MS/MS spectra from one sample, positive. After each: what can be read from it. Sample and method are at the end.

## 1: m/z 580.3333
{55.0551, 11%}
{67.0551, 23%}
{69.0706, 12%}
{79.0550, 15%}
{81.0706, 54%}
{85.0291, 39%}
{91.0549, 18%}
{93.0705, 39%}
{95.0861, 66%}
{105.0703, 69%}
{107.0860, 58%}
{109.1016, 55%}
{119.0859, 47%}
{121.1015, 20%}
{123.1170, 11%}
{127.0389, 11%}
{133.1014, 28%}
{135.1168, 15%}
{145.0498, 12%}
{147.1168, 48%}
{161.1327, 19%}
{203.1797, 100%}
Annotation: Likely formula C27H46O12 ([M+NH4]+, ion C27H50NO12+). Likely class: Prenol lipids. CE 27.5.
Annotated peaks: 55.0551 C4H7+ | 67.0551 C5H7+ | 69.0706 C5H9+ | 79.0550 C6H7+ | 81.0706 C6H9+ | 85.0291 C4H5O2+ | 91.0549 C7H7+ | 93.0705 C7H9+ | 95.0861 C7H11+ | 105.0703 C8H9+ | 107.0860 C8H11+ | 109.1016 C8H13+ | 119.0859 C9H11+ | 121.1015 C9H13+ | 123.1170 C9H15+ | 127.0389 C6H7O3+ | 133.1014 C10H13+ | 135.1168 C10H15+ | 145.0498 C6H9O4+ | 147.1168 C11H15+ | 161.1327 C12H17+ | 203.1797 C15H23+

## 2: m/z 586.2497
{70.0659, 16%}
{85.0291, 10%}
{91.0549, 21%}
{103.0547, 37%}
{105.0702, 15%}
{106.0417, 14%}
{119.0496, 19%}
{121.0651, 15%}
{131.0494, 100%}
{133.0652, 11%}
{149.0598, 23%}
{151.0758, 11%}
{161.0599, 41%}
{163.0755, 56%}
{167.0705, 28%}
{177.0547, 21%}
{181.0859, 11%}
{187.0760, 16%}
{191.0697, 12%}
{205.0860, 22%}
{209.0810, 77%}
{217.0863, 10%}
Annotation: The ion is C27H40NO13+. CE 27.5.
Annotated peaks: 85.0291 C4H5O2+ | 91.0549 C7H7+ | 103.0547 C8H7+ | 105.0702 C8H9+ | 106.0417 C7H6O+• | 119.0496 C8H7O+ | 121.0651 C8H9O+ | 131.0494 C9H7O+ | 133.0652 C9H9O+ | 149.0598 C9H9O2+ | 151.0758 C9H11O2+ | 161.0599 C10H9O2+ | 163.0755 C10H11O2+ | 167.0705 C9H11O3+ | 177.0547 C10H9O3+ | 181.0859 C10H13O3+ | 187.0760 C12H11O2+ | 205.0860 C12H13O3+ | 209.0810 C11H13O4+ | 217.0863 C13H13O3+

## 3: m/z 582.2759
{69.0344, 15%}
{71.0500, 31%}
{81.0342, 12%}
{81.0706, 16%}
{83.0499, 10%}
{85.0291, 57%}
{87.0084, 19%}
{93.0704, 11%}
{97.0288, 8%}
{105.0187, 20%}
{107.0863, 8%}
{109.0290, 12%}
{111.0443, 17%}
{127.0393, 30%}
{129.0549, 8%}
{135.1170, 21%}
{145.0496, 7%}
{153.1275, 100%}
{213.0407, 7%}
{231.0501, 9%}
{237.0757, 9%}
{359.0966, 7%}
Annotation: Likely formula C25H40O14 ([M+NH4]+, ion C25H44NO14+). CE 27.5.
Annotated peaks: 69.0344 C4H5O+ | 71.0500 C4H7O+ | 81.0342 C5H5O+ | 81.0706 C6H9+ | 83.0499 C5H7O+ | 85.0291 C4H5O2+ | 87.0084 C3H3O3+ | 93.0704 C7H9+ | 97.0288 C5H5O2+ | 105.0187 C3H5O4+ | 107.0863 C8H11+ | 109.0290 C6H5O2+ | 111.0443 C6H7O2+ | 127.0393 C6H7O3+ | 129.0549 C6H9O3+ | 135.1170 C10H15+ | 145.0496 C6H9O4+ | 153.1275 C10H17O+ | 213.0407 C9H9O6+ | 231.0501 C9H11O7+ | 237.0757 C12H13O5+

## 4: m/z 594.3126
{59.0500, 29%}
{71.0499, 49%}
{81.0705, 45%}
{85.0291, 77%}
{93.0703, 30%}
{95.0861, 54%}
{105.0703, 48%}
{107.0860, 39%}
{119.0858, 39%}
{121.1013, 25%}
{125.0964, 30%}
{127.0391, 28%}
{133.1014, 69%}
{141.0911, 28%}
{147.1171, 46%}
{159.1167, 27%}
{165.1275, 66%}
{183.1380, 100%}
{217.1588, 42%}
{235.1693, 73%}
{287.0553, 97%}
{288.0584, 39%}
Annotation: The ion is C27H48NO13+. CE 27.5.
Annotated peaks: 59.0500 C3H7O+ | 71.0499 C4H7O+ | 81.0705 C6H9+ | 85.0291 C4H5O2+ | 93.0703 C7H9+ | 95.0861 C7H11+ | 105.0703 C8H9+ | 107.0860 C8H11+ | 119.0858 C9H11+ | 121.1013 C9H13+ | 125.0964 C8H13O+ | 127.0391 C6H7O3+ | 133.1014 C10H13+ | 141.0911 C8H13O2+ | 147.1171 C11H15+ | 159.1167 C12H15+ | 165.1275 C11H17O+ | 183.1380 C11H19O2+ | 217.1588 C15H21O+ | 235.1693 C15H23O2+ | 287.0553 C15H11O6+

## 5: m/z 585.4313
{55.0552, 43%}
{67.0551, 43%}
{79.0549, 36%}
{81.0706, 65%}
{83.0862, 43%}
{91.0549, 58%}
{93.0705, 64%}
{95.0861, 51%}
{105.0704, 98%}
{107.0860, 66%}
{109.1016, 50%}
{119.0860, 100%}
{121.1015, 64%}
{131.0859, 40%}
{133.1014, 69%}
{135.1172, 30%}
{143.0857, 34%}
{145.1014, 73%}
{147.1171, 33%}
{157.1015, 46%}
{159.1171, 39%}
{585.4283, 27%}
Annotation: Tentative: Antheraxanthin (C40H56O3, [M+H]+), C1(C)(C)CC(O)CC(C)=C1C=CC(C)=CC=CC(C)=CC=CC=C(C)C=CC=C(C)C=CC12OC1(C)CC(O)CC2(C)C, or a close isomer. Belongs to Lipids and lipid-like molecules / Prenol lipids. CE 27.5.
Annotated peaks: 93.0705 C7H9+ | 95.0861 C7H11+ | 105.0704 C8H9+ | 107.0860 C8H11+ | 109.1016 C8H13+ | 119.0860 C9H11+ | 121.1015 C9H13+ | 131.0859 C10H11+ | 133.1014 C10H13+ | 135.1172 C10H15+ | 143.0857 C11H11+ | 145.1014 C11H13+ | 147.1171 C11H15+ | 157.1015 C12H13+ | 159.1171 C12H15+ | 585.4283 C40H57O3+ (precursor)

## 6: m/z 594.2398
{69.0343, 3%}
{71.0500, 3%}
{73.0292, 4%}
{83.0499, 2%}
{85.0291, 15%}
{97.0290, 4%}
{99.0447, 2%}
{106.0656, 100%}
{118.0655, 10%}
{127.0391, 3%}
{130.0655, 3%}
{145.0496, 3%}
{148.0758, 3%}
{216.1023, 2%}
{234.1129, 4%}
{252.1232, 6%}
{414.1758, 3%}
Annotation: Best ion formula, uncertain: C25H40NO15+. CE 27.5.
Annotated peaks: 85.0291 C4H5O2+ | 106.0656 C7H8N+ | 118.0655 C8H8N+ | 234.1129 C13H16NO3+ | 252.1232 C13H18NO4+

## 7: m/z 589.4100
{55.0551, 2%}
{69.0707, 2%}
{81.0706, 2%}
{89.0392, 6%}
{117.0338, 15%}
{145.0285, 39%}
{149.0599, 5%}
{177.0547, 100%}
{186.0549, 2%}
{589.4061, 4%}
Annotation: Best ion formula, uncertain: C35H57O7+. CE 27.5.
Annotated peaks: 89.0392 C7H5+ | 117.0338 C8H5O+ | 145.0285 C9H5O2+ | 149.0599 C9H9O2+ | 177.0547 C10H9O3+ | 589.4061 C35H57O7+ (precursor)

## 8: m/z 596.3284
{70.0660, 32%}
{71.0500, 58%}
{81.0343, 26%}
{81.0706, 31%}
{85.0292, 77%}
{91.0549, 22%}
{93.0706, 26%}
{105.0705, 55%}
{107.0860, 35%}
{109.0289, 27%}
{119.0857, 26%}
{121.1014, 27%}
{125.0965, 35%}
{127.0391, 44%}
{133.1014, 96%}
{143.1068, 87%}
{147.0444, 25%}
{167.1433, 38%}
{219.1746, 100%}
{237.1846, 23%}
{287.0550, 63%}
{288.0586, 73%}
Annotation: The ion is C27H50NO13+. CE 27.5.
Annotated peaks: 71.0500 C4H7O+ | 81.0343 C5H5O+ | 81.0706 C6H9+ | 85.0292 C4H5O2+ | 91.0549 C7H7+ | 93.0706 C7H9+ | 105.0705 C8H9+ | 107.0860 C8H11+ | 109.0289 C6H5O2+ | 119.0857 C9H11+ | 121.1014 C9H13+ | 125.0965 C8H13O+ | 127.0391 C6H7O3+ | 133.1014 C10H13+ | 143.1068 C8H15O2+ | 147.0444 C9H7O2+ | 167.1433 C11H19O+ | 219.1746 C15H23O+ | 237.1846 C15H25O2+ | 287.0550 C15H11O6+

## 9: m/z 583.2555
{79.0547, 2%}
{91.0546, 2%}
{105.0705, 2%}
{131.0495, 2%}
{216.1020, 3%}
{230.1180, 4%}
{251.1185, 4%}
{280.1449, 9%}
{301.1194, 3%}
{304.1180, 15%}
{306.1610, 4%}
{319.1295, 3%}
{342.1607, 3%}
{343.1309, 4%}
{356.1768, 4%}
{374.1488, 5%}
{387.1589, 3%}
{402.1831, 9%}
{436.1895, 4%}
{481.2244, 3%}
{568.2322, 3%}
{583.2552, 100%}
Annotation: Likely formula C33H34N4O6 ([M+H]+, ion C33H35N4O6+). Likely class: Tetrapyrroles and derivatives. CE 27.5.
Chance of each structure for C33H34N4O6 [M+H]+: 0.21 C=CC1=C(C)C(=O)NC1=CC1=NC2=Cc3c(C)c(CCC(=O)O)c(C=C4NC(=O)C(C)=C4CCC(=O)O)n3CCC2=C1C | 0.07 C=CC1=C(C)C(=Cc2[nH]c(C=C3NC(=O)C(CCC(=O)O)=C3C)c(C)c2C=C)N=C1C=C1NC(=O)C(CCC(=O)O)=C1C | 0.03 C=CC1=C(C=c2[nH]c(=CC3=NC(=CC4=NC(=O)C(C)=C4CCC(=O)O)C(CCC(=O)O)=C3C)c(C=C)c2C)NC(=O)C1C | 0.69 not listed
Annotated peaks: 79.0547 C6H7+ | 91.0546 C7H7+ | 105.0705 C8H9+ | 131.0495 C9H7O+ | 216.1020 C13H14NO2+ | 230.1180 C14H16NO2+ | 251.1185 C16H15N2O+ | 280.1449 C17H18N3O+ | 301.1194 C16H17N2O4+ | 304.1180 C16H18NO5+ | 306.1610 C19H20N3O+ | 319.1295 C16H19N2O5+ | 342.1607 C22H20N3O+ | 343.1309 C18H19N2O5+ | 356.1768 C23H22N3O+ | 374.1488 C19H22N2O6+• | 402.1831 C24H24N3O3+ | 481.2244 C29H29N4O3+ | 568.2322 C32H32N4O6+• | 583.2552 C33H35N4O6+ (precursor)

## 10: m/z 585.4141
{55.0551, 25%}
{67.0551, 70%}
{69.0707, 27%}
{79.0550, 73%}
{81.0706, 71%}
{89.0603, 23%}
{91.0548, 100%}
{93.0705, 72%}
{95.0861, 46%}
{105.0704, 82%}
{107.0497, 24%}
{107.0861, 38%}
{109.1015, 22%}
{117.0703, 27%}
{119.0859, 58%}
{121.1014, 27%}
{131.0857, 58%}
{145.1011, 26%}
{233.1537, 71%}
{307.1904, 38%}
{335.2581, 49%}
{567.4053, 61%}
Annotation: The ion is C36H57O6+. CE 27.5.
Annotated peaks: 55.0551 C4H7+ | 67.0551 C5H7+ | 69.0707 C5H9+ | 79.0550 C6H7+ | 81.0706 C6H9+ | 91.0548 C7H7+ | 93.0705 C7H9+ | 95.0861 C7H11+ | 105.0704 C8H9+ | 107.0497 C7H7O+ | 107.0861 C8H11+ | 109.1015 C8H13+ | 117.0703 C9H9+ | 119.0859 C9H11+ | 121.1014 C9H13+ | 131.0857 C10H11+ | 145.1011 C11H13+ | 233.1537 C15H21O2+ | 307.1904 C18H27O4+ | 335.2581 C21H35O3+ | 567.4053 C36H55O5+ loss of H2O

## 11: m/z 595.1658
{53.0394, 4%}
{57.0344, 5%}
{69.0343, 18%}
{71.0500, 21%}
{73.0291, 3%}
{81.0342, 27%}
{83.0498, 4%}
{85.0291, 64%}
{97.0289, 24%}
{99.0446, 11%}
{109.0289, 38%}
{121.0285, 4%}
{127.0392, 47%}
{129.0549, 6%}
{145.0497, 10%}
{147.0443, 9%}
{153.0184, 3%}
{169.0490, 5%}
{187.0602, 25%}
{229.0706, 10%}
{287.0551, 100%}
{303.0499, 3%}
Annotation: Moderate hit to Kaempferol-3-O-glucosyl(1-2)rhamnoside, CC1OC(Oc2c(-c3ccc(O)cc3)oc3cc(O)cc(O)c3c2=O)C(OC2OC(CO)C(O)C(O)C2O)C(O)C1O; C27H30O15 as [M+H]+. The formula is firmer than the structure. The isomer Kaempferol-7-O-neohesperidoside (CC1OC(OC2C(Oc3c(-c4ccc(O)cc4)oc4cc(O)cc(O)c4c3=O)OC(CO)C(O)C2O)C(O)C(O)C1O) fits about as well. CE 27.5.
Annotated peaks: 53.0394 C4H5+ | 57.0344 C3H5O+ | 69.0343 C4H5O+ | 71.0500 C4H7O+ | 73.0291 C3H5O2+ | 81.0342 C5H5O+ | 83.0498 C5H7O+ | 85.0291 C4H5O2+ | 97.0289 C5H5O2+ | 99.0446 C5H7O2+ | 109.0289 C6H5O2+ | 121.0285 C7H5O2+ | 127.0392 C6H7O3+ | 129.0549 C6H9O3+ | 147.0443 C9H7O2+ | 153.0184 C7H5O4+ | 287.0551 C15H11O6+

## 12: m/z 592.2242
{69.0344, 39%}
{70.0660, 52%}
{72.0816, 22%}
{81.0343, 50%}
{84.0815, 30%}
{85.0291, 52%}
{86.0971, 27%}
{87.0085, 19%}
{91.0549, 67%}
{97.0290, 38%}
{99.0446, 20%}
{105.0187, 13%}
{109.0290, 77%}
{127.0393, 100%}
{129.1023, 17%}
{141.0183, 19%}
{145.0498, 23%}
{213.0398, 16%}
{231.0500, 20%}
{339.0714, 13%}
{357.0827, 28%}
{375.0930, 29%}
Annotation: The ion is C25H38NO15+. CE 27.5.
Annotated peaks: 69.0344 C4H5O+ | 81.0343 C5H5O+ | 85.0291 C4H5O2+ | 87.0085 C3H3O3+ | 91.0549 C7H7+ | 97.0290 C5H5O2+ | 99.0446 C5H7O2+ | 105.0187 C3H5O4+ | 109.0290 C6H5O2+ | 127.0393 C6H7O3+ | 141.0183 C6H5O4+ | 145.0498 C6H9O4+ | 213.0398 C9H9O6+ | 231.0500 C9H11O7+ | 339.0714 C15H15O9+ | 357.0827 C15H17O10+ | 375.0930 C15H19O11+

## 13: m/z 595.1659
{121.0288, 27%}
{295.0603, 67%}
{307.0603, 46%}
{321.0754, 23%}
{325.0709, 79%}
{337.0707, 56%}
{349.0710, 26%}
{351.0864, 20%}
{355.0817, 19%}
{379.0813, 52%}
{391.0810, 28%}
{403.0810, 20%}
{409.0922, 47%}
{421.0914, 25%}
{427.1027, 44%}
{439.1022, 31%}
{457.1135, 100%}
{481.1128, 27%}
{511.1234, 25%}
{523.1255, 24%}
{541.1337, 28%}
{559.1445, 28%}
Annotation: Vicenin 2, C27H30O15, [M+H]+, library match (level 2). SMILES O=c1cc(-c2ccc(O)cc2)oc2c(C3OC(CO)C(O)C(O)C3O)c(O)c(C3OC(CO)C(O)C(O)C3O)c(O)c12 Alternative with the same formula: 5,7-dihydroxy-3-(4-hydroxyphenyl)-6,8-bis[3,4,5-trihydroxy-6-(hydroxymethyl)oxan-2-yl]chromen-4-one (O=c1c(-c2ccc(O)cc2)coc2c(C3OC(CO)C(O)C(O)C3O)c(O)c(C3OC(CO)C(O)C(O)C3O)c(O)c12). Compound class: Phenylpropanoids and polyketides / Flavonoids. CE 27.5.
Annotated peaks: 121.0288 C7H5O2+ | 295.0603 C17H11O5+ | 307.0603 C18H11O5+ | 325.0709 C18H13O6+ | 337.0707 C19H13O6+ | 351.0864 C20H15O6+ | 355.0817 C19H15O7+ | 427.1027 C22H19O9+ | 457.1135 C23H21O10+ | 481.1128 C25H21O10+ | 511.1234 C26H23O11+ loss of CH8O4 | 523.1255 C27H23O11+ loss of H8O4 | 541.1337 C27H25O12+ loss of 3 H2O | 559.1445 C27H27O13+ loss of 2 H2O

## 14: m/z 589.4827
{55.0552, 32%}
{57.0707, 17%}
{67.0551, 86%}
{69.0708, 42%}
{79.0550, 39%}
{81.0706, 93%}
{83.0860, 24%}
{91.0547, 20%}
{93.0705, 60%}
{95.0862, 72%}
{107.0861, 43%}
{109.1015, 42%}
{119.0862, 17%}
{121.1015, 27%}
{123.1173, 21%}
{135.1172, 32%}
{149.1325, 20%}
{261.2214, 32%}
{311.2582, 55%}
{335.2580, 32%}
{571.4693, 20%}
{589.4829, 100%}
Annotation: Best ion formula, uncertain: C37H65O5+. CE 27.5.
Annotated peaks: 55.0552 C4H7+ | 57.0707 C4H9+ | 67.0551 C5H7+ | 69.0708 C5H9+ | 79.0550 C6H7+ | 81.0706 C6H9+ | 83.0860 C6H11+ | 91.0547 C7H7+ | 93.0705 C7H9+ | 95.0862 C7H11+ | 107.0861 C8H11+ | 109.1015 C8H13+ | 119.0862 C9H11+ | 121.1015 C9H13+ | 123.1173 C9H15+ | 135.1172 C10H15+ | 149.1325 C11H17+ | 261.2214 C18H29O+ | 311.2582 C19H35O3+ | 335.2580 C21H35O3+ | 589.4829 C37H65O5+ (precursor)

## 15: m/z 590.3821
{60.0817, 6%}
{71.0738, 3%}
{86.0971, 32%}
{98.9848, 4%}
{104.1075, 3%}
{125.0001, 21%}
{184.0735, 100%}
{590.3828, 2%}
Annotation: Lipid PC 22:2 (C30H56NO8P, [M+H]+); chains and positions are not fixed. CE 27.5.
Annotated peaks: 60.0817 C3H10N+ | 86.0971 C5H12N+ | 125.0001 C2H6O4P+ | 184.0735 C5H15NO4P+ | 590.3828 C30H57NO8P+ (precursor)

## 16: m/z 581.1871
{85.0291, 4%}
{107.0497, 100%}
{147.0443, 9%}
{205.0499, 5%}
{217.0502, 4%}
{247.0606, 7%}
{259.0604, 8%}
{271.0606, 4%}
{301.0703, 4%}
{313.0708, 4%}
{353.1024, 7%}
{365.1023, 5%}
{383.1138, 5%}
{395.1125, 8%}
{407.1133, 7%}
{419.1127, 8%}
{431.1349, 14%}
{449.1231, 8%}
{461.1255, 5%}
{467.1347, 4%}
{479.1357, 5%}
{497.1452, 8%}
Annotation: Likely formula C27H32O14 ([M+H]+, ion C27H33O14+). CE 27.5.
Chance of each structure for C27H34O15 [M+H-H2O]+: 0.10 Phloretin + C-Hex, C-Hex, O=C(CCc1ccc(O)cc1)c1c(O)c(C2OC(CO)C(O)C(O)C2O)c(O)c(C2OC(CO)C(O)C(O)C2O)c1O | 0.90 not listed
Annotated peaks: 107.0497 C7H7O+ | 147.0443 C9H7O2+ | 205.0499 C11H9O4+ | 217.0502 C12H9O4+ | 247.0606 C13H11O5+ | 259.0604 C14H11O5+ | 313.0708 C17H13O6+ | 353.1024 C20H17O6+ | 383.1138 C21H19O7+ | 419.1127 C24H19O7+ | 431.1349 C22H23O9+ | 449.1231 C25H21O8+ | 461.1255 C26H21O8+ | 467.1347 C25H23O9+ | 479.1357 C26H23O9+ | 497.1452 C26H25O10+ loss of CH8O4

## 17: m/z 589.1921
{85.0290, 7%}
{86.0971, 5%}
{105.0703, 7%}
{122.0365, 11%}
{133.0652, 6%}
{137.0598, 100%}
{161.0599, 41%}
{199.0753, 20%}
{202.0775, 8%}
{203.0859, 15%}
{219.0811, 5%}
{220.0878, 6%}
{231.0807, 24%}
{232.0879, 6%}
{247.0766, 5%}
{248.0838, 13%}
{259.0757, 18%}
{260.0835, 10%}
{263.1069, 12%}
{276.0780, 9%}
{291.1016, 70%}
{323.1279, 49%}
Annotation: The ion is C29H33O13+. CE 27.5.
Annotated peaks: 85.0290 C4H5O2+ | 105.0703 C8H9+ | 122.0365 C7H6O2+• | 133.0652 C9H9O+ | 137.0598 C8H9O2+ | 161.0599 C10H9O2+ | 199.0753 C13H11O2+ | 203.0859 C16H11+ | 219.0811 C16H11O+ | 231.0807 C17H11O+ | 247.0766 C17H11O2+ | 248.0838 C17H12O2+• | 259.0757 C18H11O2+ | 260.0835 C18H12O2+• | 263.1069 C18H15O2+ | 291.1016 C19H15O3+ | 323.1279 C20H19O4+

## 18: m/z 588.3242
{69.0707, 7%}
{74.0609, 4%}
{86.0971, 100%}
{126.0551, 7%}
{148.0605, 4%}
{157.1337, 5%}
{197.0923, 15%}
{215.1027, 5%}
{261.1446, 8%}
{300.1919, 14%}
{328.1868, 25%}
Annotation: Likely formula C26H45N5O10 ([M+H]+, ion C26H46N5O10+). Likely class: Carboxylic acids and derivatives. CE 27.5.
Chance of each structure for C26H45N5O10 [M+H]+: 0.15 CCC(C)C(NC(=O)C(C)NC(=O)C(NC(C)=O)C(C)O)C(=O)NC(C(=O)NC(CCC(=O)O)C(=O)O)C(C)CC (in silico) | 0.85 not listed
Annotated peaks: 69.0707 C5H9+ | 86.0971 C5H12N+ | 126.0551 C6H8NO2+ | 157.1337 C8H17N2O+ | 197.0923 C9H13N2O3+ | 215.1027 C9H15N2O4+ | 261.1446 C11H21N2O5+ | 300.1919 C14H26N3O4+ | 328.1868 C15H26N3O5+

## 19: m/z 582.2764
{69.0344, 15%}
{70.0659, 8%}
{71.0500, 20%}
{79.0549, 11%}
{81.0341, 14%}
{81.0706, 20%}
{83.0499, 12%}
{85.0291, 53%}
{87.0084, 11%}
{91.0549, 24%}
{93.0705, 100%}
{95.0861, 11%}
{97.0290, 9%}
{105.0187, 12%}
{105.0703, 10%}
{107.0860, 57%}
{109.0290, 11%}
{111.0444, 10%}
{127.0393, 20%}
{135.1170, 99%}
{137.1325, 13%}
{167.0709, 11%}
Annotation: Likely formula C25H40O14 ([M+NH4]+, ion C25H44NO14+). CE 27.5.
Annotated peaks: 69.0344 C4H5O+ | 71.0500 C4H7O+ | 79.0549 C6H7+ | 81.0341 C5H5O+ | 81.0706 C6H9+ | 83.0499 C5H7O+ | 85.0291 C4H5O2+ | 87.0084 C3H3O3+ | 91.0549 C7H7+ | 93.0705 C7H9+ | 95.0861 C7H11+ | 97.0290 C5H5O2+ | 105.0187 C3H5O4+ | 105.0703 C8H9+ | 107.0860 C8H11+ | 109.0290 C6H5O2+ | 111.0444 C6H7O2+ | 127.0393 C6H7O3+ | 135.1170 C10H15+ | 137.1325 C10H17+ | 167.0709 C9H11O3+

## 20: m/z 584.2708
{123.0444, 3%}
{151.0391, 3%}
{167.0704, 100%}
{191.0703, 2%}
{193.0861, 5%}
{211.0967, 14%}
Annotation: Likely formula C28H38O12 ([M+NH4]+, ion C28H42NO12+). CE 27.5.
Annotated peaks: 167.0704 C9H11O3+ | 193.0861 C11H13O3+ | 211.0967 C11H15O4+

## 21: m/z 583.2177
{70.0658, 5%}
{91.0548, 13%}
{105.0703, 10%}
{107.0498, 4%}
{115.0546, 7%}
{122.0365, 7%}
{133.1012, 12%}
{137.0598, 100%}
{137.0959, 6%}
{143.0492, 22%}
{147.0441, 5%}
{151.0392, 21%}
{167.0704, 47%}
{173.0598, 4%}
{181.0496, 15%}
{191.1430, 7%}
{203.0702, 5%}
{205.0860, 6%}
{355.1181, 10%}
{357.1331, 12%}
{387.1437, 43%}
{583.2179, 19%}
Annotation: The ion is C31H35O11+. Likely class: Furanoid lignans. CE 27.5.
Annotated peaks: 91.0548 C7H7+ | 105.0703 C8H9+ | 107.0498 C7H7O+ | 115.0546 C9H7+ | 133.1012 C10H13+ | 137.0598 C8H9O2+ | 137.0959 C9H13O+ | 143.0492 C10H7O+ | 147.0441 C9H7O2+ | 151.0392 C8H7O3+ | 167.0704 C9H11O3+ | 181.0496 C9H9O4+ | 191.1430 C13H19O+ | 203.0702 C12H11O3+ | 205.0860 C12H13O3+ | 355.1181 C20H19O6+ | 357.1331 C20H21O6+ | 387.1437 C21H23O7+ | 583.2179 C31H35O11+ (precursor)

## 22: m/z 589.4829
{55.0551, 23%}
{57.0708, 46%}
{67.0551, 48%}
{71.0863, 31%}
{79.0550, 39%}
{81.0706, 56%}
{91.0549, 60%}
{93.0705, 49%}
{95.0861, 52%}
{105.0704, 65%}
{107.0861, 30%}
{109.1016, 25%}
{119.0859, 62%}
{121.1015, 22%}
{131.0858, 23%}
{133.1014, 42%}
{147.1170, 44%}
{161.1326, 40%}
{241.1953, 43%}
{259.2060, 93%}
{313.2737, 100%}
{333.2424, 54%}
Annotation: Likely formula C37H64O5 ([M+H]+, ion C37H65O5+). Likely class: Glycerolipids. CE 27.5.
Annotated peaks: 55.0551 C4H7+ | 57.0708 C4H9+ | 67.0551 C5H7+ | 71.0863 C5H11+ | 79.0550 C6H7+ | 81.0706 C6H9+ | 91.0549 C7H7+ | 93.0705 C7H9+ | 95.0861 C7H11+ | 105.0704 C8H9+ | 107.0861 C8H11+ | 109.1016 C8H13+ | 119.0859 C9H11+ | 121.1015 C9H13+ | 131.0858 C10H11+ | 133.1014 C10H13+ | 147.1170 C11H15+ | 161.1326 C12H17+ | 241.1953 C18H25+ | 259.2060 C18H27O+ | 313.2737 C19H37O3+ | 333.2424 C21H33O3+

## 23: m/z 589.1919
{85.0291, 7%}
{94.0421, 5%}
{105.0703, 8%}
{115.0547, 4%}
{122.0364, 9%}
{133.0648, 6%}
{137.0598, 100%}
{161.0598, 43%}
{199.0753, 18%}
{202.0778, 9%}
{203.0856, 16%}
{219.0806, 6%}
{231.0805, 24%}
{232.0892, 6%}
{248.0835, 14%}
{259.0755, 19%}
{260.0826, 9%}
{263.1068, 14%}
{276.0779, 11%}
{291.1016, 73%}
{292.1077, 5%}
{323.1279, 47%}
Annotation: The ion is C29H33O13+. CE 27.5.
Annotated peaks: 85.0291 C4H5O2+ | 105.0703 C8H9+ | 133.0648 C9H9O+ | 137.0598 C8H9O2+ | 161.0598 C10H9O2+ | 199.0753 C13H11O2+ | 203.0856 C16H11+ | 219.0806 C16H11O+ | 231.0805 C17H11O+ | 248.0835 C17H12O2+• | 259.0755 C18H11O2+ | 263.1068 C18H15O2+ | 276.0779 C18H12O3+• | 291.1016 C19H15O3+ | 323.1279 C20H19O4+

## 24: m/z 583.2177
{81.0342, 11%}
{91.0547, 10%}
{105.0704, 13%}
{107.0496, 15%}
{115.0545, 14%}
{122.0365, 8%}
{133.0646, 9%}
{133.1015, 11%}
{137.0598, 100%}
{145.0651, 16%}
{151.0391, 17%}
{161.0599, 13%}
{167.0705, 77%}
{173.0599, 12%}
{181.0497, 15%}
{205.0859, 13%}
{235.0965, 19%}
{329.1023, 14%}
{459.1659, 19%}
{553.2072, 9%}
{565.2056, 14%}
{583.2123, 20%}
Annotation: The ion is C31H35O11+. CE 27.5.
Annotated peaks: 81.0342 C5H5O+ | 91.0547 C7H7+ | 105.0704 C8H9+ | 107.0496 C7H7O+ | 115.0545 C9H7+ | 133.0646 C9H9O+ | 133.1015 C10H13+ | 137.0598 C8H9O2+ | 145.0651 C10H9O+ | 151.0391 C8H7O3+ | 161.0599 C10H9O2+ | 167.0705 C9H11O3+ | 173.0599 C11H9O2+ | 181.0497 C9H9O4+ | 205.0859 C12H13O3+ | 235.0965 C13H15O4+ | 329.1023 C18H17O6+ | 459.1659 C24H27O9+ | 553.2072 C30H33O10+ loss of CH2O | 583.2123 C31H35O11+ (precursor)

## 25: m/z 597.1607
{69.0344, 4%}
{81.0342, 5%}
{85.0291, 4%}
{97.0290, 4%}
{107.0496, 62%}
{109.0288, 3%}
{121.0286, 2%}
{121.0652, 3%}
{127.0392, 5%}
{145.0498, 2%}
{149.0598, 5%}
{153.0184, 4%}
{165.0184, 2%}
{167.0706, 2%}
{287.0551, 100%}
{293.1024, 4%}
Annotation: The ion is C30H29O13+. CE 27.5.
Annotated peaks: 81.0342 C5H5O+ | 97.0290 C5H5O2+ | 107.0496 C7H7O+ | 127.0392 C6H7O3+ | 149.0598 C9H9O2+ | 287.0551 C15H11O6+ | 293.1024 C15H17O6+

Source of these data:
Source given for the study: Arundina graminifolia
Instrument: Q Exactive
Project: Reference metabolome of Arundina graminifolia, several tissues, redundant spectra removed
